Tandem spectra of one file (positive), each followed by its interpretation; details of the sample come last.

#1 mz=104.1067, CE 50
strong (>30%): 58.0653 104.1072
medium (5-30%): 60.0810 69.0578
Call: Composition C5H14NO+; not identified further. Class: Organonitrogen compounds. Confidence 1.00. It comes off at 73 s.

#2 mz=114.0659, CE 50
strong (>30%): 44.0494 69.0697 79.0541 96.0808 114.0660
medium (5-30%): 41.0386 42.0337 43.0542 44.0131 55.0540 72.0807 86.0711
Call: Ion C4H8N3O+, likely [M+H]+ of C4H7N3O; structure open. Confidence 0.98. It comes off at 59 s.
Chance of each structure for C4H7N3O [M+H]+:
- Creatinine, CN1CC(=O)NC1=N, p=0.49
- none of these, p=0.51

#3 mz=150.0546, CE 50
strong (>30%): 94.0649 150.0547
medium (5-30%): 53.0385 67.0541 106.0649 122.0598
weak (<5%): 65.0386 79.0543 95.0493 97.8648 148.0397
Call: Composition C8H8NO2+; not identified further. Confidence 1.00. It comes off at 63 s.

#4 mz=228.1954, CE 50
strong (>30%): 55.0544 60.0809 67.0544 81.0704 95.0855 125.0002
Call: Composition C13H26NO2+; not identified further. Confidence 1.00. It comes off at 75 s.

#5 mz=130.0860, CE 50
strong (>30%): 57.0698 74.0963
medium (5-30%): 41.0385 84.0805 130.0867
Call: Ion C6H12NO2+, likely [M+H]+ of C6H11NO2; structure open. Confidence 0.96. It comes off at 61 s.
Chance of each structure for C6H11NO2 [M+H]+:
- Pipecolic acid, O=C(O)C1CCCCN1, p=0.21
- 2-imino-4-methylpentanoic acid, CC(C)CC(=N)C(=O)O, p=0.03
- none of these, p=0.76

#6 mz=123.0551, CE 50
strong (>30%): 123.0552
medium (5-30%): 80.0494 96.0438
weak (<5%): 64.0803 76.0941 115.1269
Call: Ion C6H7N2O+, likely [M+H]+ of C6H6N2O; structure open. Confidence 0.96. It comes off at 73 s.
Chance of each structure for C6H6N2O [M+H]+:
- Nicotinamide, NC(=O)c1cccnc1, p=0.49
- Isonicotinamide, NC(=O)c1ccncc1, p=0.35
- none of these, p=0.16

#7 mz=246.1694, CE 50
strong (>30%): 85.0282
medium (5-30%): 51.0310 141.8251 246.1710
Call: Composition C12H24NO4+; not identified further. Confidence 0.93. It comes off at 65 s.

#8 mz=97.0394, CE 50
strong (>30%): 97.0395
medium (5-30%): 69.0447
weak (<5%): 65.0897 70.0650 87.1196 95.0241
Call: Ion C4H5N2O+, likely [M+H]+ of C4H4N2O; structure open. Confidence 0.93. It comes off at 68 s.

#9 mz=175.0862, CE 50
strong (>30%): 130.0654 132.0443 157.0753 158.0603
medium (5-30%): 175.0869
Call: Composition C10H11N2O+; not identified further. Confidence 0.99. It comes off at 65 s.

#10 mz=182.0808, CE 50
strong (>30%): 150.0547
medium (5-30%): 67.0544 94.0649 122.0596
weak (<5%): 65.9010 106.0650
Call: Ion C9H12NO3+, likely [M+H]+ of C9H11NO3; structure open. Confidence 0.98. It comes off at 62 s.
Chance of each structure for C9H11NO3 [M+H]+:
- 3-hydroxy-5-(methoxymethyl)-2-methylpyridine-4-carbaldehyde, COCc1cnc(C)c(O)c1C=O, p=0.13
- 1-methoxy-6-methyl-1,3-dihydrofuro[3,4-c]pyridin-7-ol, COC1OCc2cnc(C)c(O)c21, p=0.07
- none of these, p=0.80

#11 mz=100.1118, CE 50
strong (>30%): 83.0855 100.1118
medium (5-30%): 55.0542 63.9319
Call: Composition C6H14N+; not identified further. Confidence 1.00. It comes off at 69 s.

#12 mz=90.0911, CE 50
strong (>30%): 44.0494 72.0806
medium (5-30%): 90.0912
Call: Ion C4H12NO+, likely [M+H]+ of C4H11NO; structure open. Class: Organonitrogen compounds. Confidence 0.99. It comes off at 60 s.
Chance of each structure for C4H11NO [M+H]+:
- Dimethylethanolamine, CN(C)CCO, p=0.38
- 2-(ethylamino)ethanol, CCNCCO, p=0.12
- 3-(methylamino)propan-1-ol, CNCCCO, p=0.04
- none of these, p=0.46

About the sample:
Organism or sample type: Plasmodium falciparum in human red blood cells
Acquired on: Thermo Orbitrap Exploris 240
Strain: PfD7-GFP
Time: 12 h
Material: red blood cells
Treatment: vehicle (DMSO)
Health: infected
Sample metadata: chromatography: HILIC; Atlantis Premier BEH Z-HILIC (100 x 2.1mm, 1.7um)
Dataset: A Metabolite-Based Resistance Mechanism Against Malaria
